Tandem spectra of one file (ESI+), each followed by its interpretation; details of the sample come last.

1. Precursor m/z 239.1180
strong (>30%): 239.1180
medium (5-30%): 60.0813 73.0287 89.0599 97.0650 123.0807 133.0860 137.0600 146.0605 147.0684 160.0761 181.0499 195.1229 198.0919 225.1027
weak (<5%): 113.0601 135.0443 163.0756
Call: Ion formula C15H15N2O+; adduct and structure open. Confidence 0.94. Observed at 196 s.
Fragment ions: 97.0650 = C6H9O+; 123.0807 = C8H11O+; 146.0605 = C9H8NO+ (C6H7N lost); 147.0684 = C9H9NO+•; 160.0761 = C10H10NO+ (C5H5N lost); 198.0919 = C13H12NO+ (C2H3N lost); 225.1027 = C14H13N2O+ (CH2 lost); 239.1180 = C15H15N2O+ (precursor)

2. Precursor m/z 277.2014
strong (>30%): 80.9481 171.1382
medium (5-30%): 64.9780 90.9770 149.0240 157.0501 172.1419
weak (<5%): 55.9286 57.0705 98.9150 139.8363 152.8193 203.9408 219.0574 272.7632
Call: Likely formula C14H28O5 ([M+H]+, ion C14H29O5+). Likely class: Fatty Acyls. Confidence 0.99. Observed at 266 s.
Fragment ions: 171.1382 = C10H19O2+
Chance of each structure for C14H28O5 [M+H]+: 17% 2-[2-(2-hydroxyethoxy)ethoxy]ethyl octanoate, CCCCCCCC(=O)OCCOCCOCCO; 11% 2-[2-(2-hydroxyethoxy)ethoxy]ethyl 2-ethylhexanoate, CCCCC(CC)C(=O)OCCOCCOCCO; 7% 2-[2-(2-hydroxyethoxy)ethoxy]ethyl 2-propylpentanoate, CCCC(CCC)C(=O)OCCOCCOCCO; 65% not listed

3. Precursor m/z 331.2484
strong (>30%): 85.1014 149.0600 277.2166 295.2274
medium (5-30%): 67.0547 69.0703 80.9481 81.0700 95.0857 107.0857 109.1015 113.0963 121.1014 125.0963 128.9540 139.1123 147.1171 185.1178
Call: Likely formula C18H34O5 ([M+H]+, ion C18H35O5+). Confidence 0.93. Observed at 248 s.
Fragment ions: 67.0547 = C5H7+; 69.0703 = C5H9+; 81.0700 = C6H9+; 85.1014 = C6H13+; 95.0857 = C7H11+; 107.0857 = C8H11+; 109.1015 = C8H13+; 113.0963 = C7H13O+; 121.1014 = C9H13+; 125.0963 = C8H13O+; 139.1123 = C9H15O+; 147.1171 = C11H15+; 149.0600 = C9H9O2+; 185.1178 = C10H17O3+; 277.2166 = C18H29O2+ (3 H2O lost); 295.2274 = C18H31O3+ (2 H2O lost)

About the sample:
Acquired on: Q Exactive
Study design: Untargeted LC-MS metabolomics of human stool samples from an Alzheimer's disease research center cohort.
This injection: run type: blank
Title: U19 Stanford ADRC Samples
MassIVE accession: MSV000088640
